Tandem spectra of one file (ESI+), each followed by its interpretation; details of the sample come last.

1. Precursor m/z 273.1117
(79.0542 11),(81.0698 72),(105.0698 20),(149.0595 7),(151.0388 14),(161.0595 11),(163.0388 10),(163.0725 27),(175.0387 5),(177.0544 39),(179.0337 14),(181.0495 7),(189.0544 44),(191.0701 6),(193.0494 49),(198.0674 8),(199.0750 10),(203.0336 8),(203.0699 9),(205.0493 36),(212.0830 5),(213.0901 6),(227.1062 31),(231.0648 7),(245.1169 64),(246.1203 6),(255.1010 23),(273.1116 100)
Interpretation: Fragments: 245.1169 C15H17O3+, 193.0494 C10H9O4+, 81.0698 C6H9+. The ion is C16H17O4+. tR 3.4 min.

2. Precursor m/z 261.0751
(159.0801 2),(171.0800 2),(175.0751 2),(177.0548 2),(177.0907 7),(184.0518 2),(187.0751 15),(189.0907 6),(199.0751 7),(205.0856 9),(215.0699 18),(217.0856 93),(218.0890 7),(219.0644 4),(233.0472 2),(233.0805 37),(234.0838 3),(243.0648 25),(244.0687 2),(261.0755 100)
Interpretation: Main product ions: 233.0805 C13H13O4+, 217.0856 C13H13O3+. C14H13O5+; most likely C14H12O5 as [M+H]+. No structure assigned. tR 3.4 min.
Structure candidates, most likely first: 0.19 1-deoxyrubralactone, COc1cc(O)c2c(=O)oc3c(c2c1)C(C)CC3=O as [M+H]+; 0.07 Alternarienonic acid, COc1cc(O)c(C(=O)O)c(C2=C(C)CC(O)C2=O)c1 as [M+H-H2O]+; 0.74 not listed

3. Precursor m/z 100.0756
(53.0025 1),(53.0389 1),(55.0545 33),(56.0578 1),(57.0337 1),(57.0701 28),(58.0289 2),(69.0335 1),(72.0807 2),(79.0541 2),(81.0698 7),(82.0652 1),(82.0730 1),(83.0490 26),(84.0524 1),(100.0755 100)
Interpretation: Assigned ions: 83.0490 C5H7O+, 72.0807 C4H10N+, 57.0701 C4H9+, 55.0545 C4H7+. The ion is C5H10NO+. tR 3.4 min.

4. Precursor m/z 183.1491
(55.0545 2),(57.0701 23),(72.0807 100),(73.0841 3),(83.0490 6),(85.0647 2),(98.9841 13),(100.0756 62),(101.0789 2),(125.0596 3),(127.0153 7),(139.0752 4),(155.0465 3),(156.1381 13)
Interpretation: Assigned ions: 156.1381 C9H18NO+, 100.0756 C5H10NO+, 72.0807 C4H10N+, 57.0701 C4H9+. The ion is C10H19N2O+. tR 3.4 min.

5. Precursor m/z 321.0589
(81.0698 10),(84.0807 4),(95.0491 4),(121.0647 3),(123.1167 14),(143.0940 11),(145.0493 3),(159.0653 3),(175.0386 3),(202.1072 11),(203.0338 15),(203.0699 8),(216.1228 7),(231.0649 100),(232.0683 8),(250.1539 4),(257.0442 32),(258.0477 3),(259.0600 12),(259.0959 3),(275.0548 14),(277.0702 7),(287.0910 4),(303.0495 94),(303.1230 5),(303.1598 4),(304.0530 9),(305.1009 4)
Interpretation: Neutral losses: H2O (water) to 303.0495. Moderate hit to alternarian acid, COc1cc(O)c(C(=O)O)c(-c2c(C)cc(C(=O)O)oc2=O)c1; C15H12O8 as [M+H]+. The formula is firmer than the structure. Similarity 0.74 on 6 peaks. tR 3.5 min.

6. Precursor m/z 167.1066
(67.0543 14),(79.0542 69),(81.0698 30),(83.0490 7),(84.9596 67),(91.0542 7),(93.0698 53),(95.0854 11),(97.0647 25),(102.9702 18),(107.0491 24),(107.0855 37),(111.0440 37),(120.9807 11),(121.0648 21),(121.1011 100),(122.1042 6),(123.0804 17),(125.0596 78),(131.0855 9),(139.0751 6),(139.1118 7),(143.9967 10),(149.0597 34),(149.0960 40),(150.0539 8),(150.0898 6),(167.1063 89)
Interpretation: Fragments: 125.0596 C7H9O2+, 121.1011 C9H13+, 93.0698 C7H9+, 79.0542 C6H7+. The ion is C10H15O2+. tR 3.5 min.

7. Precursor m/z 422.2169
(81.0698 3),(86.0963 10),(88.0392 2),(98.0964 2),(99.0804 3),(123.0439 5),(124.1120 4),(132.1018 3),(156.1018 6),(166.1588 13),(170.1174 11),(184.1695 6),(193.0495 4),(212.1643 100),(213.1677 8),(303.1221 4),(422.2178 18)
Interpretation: Peaks explained: 212.1643 C12H22NO2+, 170.1174 C9H16NO2+, 166.1588 C11H20N+, 86.0963 C5H12N+. The ion is C22H32NO7+. tR 3.5 min.
Structure candidates for C22H31NO7 [M+H]+, most likely first: 0.06 CCC(C)C(NC1CCCC(C)OC(=O)Cc2cc(O)cc(O)c2C(=O)C1)C(=O)O (in silico); 0.04 CC(C)CC(NC1CCCC(C)OC(=O)Cc2cc(O)cc(O)c2C(=O)C1)C(=O)O (in silico); 0.90 not listed

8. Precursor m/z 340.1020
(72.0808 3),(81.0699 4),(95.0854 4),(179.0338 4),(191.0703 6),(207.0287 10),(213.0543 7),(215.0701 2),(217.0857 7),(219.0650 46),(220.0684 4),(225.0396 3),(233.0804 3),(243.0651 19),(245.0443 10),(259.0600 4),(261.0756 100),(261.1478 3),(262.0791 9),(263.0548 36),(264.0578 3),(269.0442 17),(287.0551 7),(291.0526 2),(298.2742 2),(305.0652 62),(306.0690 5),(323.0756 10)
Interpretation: Assigned ions: 305.0652 C15H13O7+, 261.0756 C14H13O5+. C15H18NO8+; most likely C15H14O8 as [M+NH4]+. No structure assigned. tR 3.5 min.
Structure candidates for C15H14O8 [M+NH4]+, most likely first: 0.30 COc1cc(O)c(C(=O)O)c(C2=CC(=O)OC2(C)CC(=O)O)c1; 0.16 COc1cc(O)c2c(c1)C1(CC(=O)O)OC(=O)CC1(C)OC2=O; 0.14 COc1cc(O)c2c(c1)C(=CC(=O)O)C(C)(CC(=O)O)OC2=O; 0.06 COc1cc(O)c2c(c1)C1(CC(=O)OC1(C)CC(=O)O)OC2=O; 0.34 not listed

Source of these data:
Sample origin: Alternaria
Instrument: Q Exactive
Material: fungal culture extract
Method: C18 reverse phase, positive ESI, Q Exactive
Extract: ethyl acetate
Time: 3 weeks
Study: Chemical and Genetic Fungal Diversity
Repository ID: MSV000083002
